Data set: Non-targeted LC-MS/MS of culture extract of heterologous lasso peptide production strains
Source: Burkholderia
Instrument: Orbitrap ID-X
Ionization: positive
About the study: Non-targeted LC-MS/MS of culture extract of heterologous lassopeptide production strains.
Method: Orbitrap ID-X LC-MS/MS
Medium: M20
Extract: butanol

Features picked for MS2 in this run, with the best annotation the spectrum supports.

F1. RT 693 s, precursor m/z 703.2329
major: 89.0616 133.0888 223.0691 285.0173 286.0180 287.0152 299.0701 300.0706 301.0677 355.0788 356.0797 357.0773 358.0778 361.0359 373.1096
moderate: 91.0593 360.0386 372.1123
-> No confident match or formula.

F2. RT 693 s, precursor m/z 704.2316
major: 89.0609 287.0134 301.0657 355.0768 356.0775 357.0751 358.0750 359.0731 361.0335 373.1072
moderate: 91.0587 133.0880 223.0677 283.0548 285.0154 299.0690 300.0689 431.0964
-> No confident match or formula.

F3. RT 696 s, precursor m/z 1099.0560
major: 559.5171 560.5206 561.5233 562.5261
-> No annotation.

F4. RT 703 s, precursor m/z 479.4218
major: 70.0651 [C4H8N+] 206.1541 [C13H20NO+] 223.1808 [C13H23N2O+] 308.2951 [C20H38NO+] 461.4100 [C29H53N2O2+ loss of H2O]
moderate: 154.1227 [C9H16NO+] 166.1228 [C10H16NO+] 178.1592 [C12H20N+] 205.1701 [C13H21N2+]
minor: 156.1383 [C9H18NO+] 188.1435 [C13H18N+] 194.1540 224.1649 241.1913 [C13H25N2O2+]
-> The ion is C29H55N2O3+. Estimated probability 0.98.

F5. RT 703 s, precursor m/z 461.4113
major: 70.0650 [C4H8N+] 206.1542 [C13H20NO+] 223.1809 [C13H23N2O+] 308.2955 [C20H38NO+]
moderate: 154.1227 [C9H16NO+] 166.1228 [C10H16NO+] 178.1592 [C12H20N+] 205.1701 [C13H21N2+] 461.4110 [C29H53N2O2+ precursor]
minor: 156.1384 [C9H18NO+] 188.1434
-> The ion is C29H53N2O2+. Estimated probability 0.94.

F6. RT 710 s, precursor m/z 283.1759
major: 89.0595 [C4H9O2+]
moderate: 133.0862 [C6H13O3+]
minor: 88.9632 275.2482
-> The ion is C12H27O7+. Likely class: Organooxygen compounds. May be an in-source fragment. Estimated probability 1.00.

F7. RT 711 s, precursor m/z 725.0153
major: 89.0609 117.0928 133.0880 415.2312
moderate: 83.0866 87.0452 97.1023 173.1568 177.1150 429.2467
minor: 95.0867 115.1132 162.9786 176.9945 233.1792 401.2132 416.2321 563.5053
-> Not annotated.

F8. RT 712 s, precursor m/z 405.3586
major: 71.0489 [C4H7O+] 71.0853 [C5H11+] 75.0438 [C3H7O2+] 89.0595 181.1072 [C7H17O5+]
moderate: 73.0646 [C4H9O+] 107.0701 [C4H11O3+] 131.0702 [C6H11O3+] 163.0966 [C7H15O4+]
minor: 69.0697 [C5H9+] 83.0489 87.0439 [C4H7O2+] 91.0750 93.0545 95.0855 133.0856 145.0861 149.0808 [C6H13O4+]
-> Likely formula C23H48O5 ([M+H]+, ion C23H49O5+). Likely class: Glycerolipids. Estimated probability 0.95.
Structure candidates for C23H48O5 [M+H]+, most likely first: CCCCCCCCCCCCCCCCOCC(O)COCCOCCO (in silico): 0.09 | 3-(3-hexadecoxy-2-methoxypropoxy)propane-1,2-diol, CCCCCCCCCCCCCCCCOCC(COCC(O)CO)OC: 0.03 | 1-octoxy-3-[2-(2-octoxyethoxy)ethoxy]propan-2-ol, CCCCCCCCOCCOCCOCC(O)COCCCCCCCC: 0.03 | something else: 0.85

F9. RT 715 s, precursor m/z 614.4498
major: 89.0596 [C4H9O2+] 133.0859 [C6H13O3+] 415.2538 [C18H39O10+]
moderate: 177.1122 [C8H17O4+]
minor: 87.0440 [C4H7O2+] 221.1387 283.1752 327.2015 371.2277
-> Likely formula C30H60O11 ([M+NH4]+, ion C30H64NO11+). Likely class: Carboxylic acids and derivatives. Estimated probability 0.92.
Structure candidates for C30H60O11 [M+NH4]+, most likely first: CCCCCCCCCCCOCCOCCOCCOCCOCCOCCOCCOCCOCCC(=O)O (in silico): 0.11 | CCCCCCCCCCCC(=O)OCCOCCOCCOCCOCCOCCOCCOCCOCCO: 0.06 | CCCCCCCCCCCOCCOCCOCCOCCOCCOCCOCCOCCOCC(=O)OC (in silico): 0.06 | something else: 0.77

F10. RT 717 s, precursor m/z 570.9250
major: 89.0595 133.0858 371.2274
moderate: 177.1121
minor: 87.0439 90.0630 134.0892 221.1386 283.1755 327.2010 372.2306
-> No confident match or formula.

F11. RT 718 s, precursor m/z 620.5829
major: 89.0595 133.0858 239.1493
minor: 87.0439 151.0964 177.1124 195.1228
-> No annotation.

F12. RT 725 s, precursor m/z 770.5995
major: 89.0596 [C4H9O2+] 133.0859 [C6H13O3+]
moderate: 97.1011 [C7H13+] 109.1012 [C8H13+] 117.0910 [C6H13O2+] 123.1169 [C9H15+] 177.1125 [C8H17O4+] 226.9525 743.8868
minor: 87.0440 [C4H7O2+] 95.0854 [C7H11+] 111.1166 [C8H15+] 161.1172 [C8H17O3+] 161.9218 170.2014 203.0484 213.1139 315.8814
-> Likely formula C40H80O12 ([M+NH4]+, ion C40H84NO12+). Likely class: Organooxygen compounds. Estimated probability 0.94.
Structure candidates for C40H80O12 [M+NH4]+, most likely first: CCCCCCCCC=CCCCCCCCCOCCOCCOCCOCCOCCOCCOCCOCCOCCOCCOCCO (in silico): 0.20 | something else: 0.80

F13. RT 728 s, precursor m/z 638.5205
major: 89.0596 133.0861 310.3120 [C20H40NO+]
moderate: 81.0698 [C6H9+] 83.0855 [C6H11+] 95.0853 [C7H11+] 97.1011 [C7H13+] 177.1125 309.3275 327.3385 593.5989
minor: 87.0440 [C4H7O2+] 109.1014 [C8H13+] 111.1170 [C8H15+] 282.2808 283.1764 [C12H27O7+] 339.3231 371.2282 [C16H35O9+]
-> The ion is C34H72NO9+. Estimated probability 0.94.

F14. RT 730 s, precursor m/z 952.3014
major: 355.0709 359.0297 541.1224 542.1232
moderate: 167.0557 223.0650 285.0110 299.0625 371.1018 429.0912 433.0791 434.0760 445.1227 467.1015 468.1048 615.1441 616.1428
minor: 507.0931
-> Unknown.

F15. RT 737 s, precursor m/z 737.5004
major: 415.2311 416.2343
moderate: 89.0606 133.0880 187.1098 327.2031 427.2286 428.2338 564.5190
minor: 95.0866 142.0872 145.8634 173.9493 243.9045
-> Unassigned.

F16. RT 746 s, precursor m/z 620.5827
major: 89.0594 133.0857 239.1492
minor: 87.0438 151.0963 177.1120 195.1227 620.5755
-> Not annotated.

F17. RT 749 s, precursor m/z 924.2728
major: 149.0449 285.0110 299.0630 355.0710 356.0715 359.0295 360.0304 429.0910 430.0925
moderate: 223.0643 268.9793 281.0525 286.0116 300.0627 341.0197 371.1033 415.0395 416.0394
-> Unassigned.

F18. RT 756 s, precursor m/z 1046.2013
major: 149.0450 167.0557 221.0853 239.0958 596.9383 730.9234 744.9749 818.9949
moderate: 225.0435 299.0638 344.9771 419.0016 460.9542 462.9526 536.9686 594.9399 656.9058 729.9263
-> No annotation.

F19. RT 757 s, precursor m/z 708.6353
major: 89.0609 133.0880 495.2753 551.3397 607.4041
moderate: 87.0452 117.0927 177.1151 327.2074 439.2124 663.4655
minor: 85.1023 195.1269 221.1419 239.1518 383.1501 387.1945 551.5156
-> No confident match or formula.

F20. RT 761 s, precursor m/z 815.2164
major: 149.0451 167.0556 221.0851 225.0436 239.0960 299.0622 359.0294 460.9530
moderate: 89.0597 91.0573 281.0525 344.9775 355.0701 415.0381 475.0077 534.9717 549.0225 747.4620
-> No confident match or formula.

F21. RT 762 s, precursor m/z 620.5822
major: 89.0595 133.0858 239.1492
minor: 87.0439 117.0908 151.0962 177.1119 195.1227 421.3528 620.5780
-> No confident match or formula.

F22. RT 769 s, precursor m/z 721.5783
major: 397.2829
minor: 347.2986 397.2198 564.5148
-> Not annotated.

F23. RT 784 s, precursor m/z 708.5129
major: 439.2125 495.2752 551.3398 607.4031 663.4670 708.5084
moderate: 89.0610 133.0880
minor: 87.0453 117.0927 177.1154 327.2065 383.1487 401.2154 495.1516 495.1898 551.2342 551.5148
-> Not annotated.

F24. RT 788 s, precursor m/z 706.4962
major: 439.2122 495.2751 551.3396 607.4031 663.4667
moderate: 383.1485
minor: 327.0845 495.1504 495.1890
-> No confident match or formula.

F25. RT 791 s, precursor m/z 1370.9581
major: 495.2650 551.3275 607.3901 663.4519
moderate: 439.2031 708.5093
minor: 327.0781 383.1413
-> Unassigned.

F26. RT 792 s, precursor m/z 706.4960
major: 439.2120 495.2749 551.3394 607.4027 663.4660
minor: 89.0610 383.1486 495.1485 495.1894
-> Unknown.

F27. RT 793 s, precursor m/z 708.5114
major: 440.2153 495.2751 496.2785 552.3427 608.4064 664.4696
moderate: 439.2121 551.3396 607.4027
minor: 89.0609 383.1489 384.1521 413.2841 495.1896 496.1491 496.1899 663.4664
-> Unknown.

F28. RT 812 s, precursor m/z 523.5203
major: 267.2795 [C17H35N2+] 268.2636 [C17H34NO+] 281.2955 [C18H37N2+] 282.2793 [C18H36NO+] 285.2903 [C17H37N2O+] 299.3059 [C18H39N2O+]
moderate: 254.2477 [C16H32NO+] 296.2951 [C19H38NO+]
minor: 89.0595 133.0858 253.2633 [C16H33N2+] 268.2302 271.2742 [C16H35N2O+] 282.2434 295.3117 [C19H39N2+] 313.3215 [C19H41N2O+] 523.5172 [C33H67N2O2+ precursor]
-> Likely formula C33H66N2O2 ([M+H]+, ion C33H67N2O2+). Likely class: Fatty Acyls. Estimated probability 0.97.
Structure candidates for C33H66N2O2 [M+H]+, most likely first: N-[(hexadecanoylamino)methyl]hexadecanamide, CCCCCCCCCCCCCCCC(=O)NCNC(=O)CCCCCCCCCCCCCCC: 0.11 | CCCCCCCCCCCCCCCC(=O)NCCNC(=O)CCCCCCCCCCCCCC (in silico): 0.07 | N-[3-(pentadecanoylamino)propyl]pentadecanamide, CCCCCCCCCCCCCCC(=O)NCCCNC(=O)CCCCCCCCCCCCCC: 0.04 | something else: 0.78

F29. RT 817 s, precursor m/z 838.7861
major: 551.5032 [C35H67O4+] 565.5186 [C36H69O4+]
moderate: 95.0852 [C7H11+] 109.1008 [C8H13+] 579.5344 [C37H71O4+]
minor: 97.1006 [C7H13+] 111.1167 123.1166 [C9H15+] 137.1319 226.9513 537.4875 [C34H65O4+] 573.5786
-> Lipid: TG 49:0 (C52H100O6, [M+NH4]+).
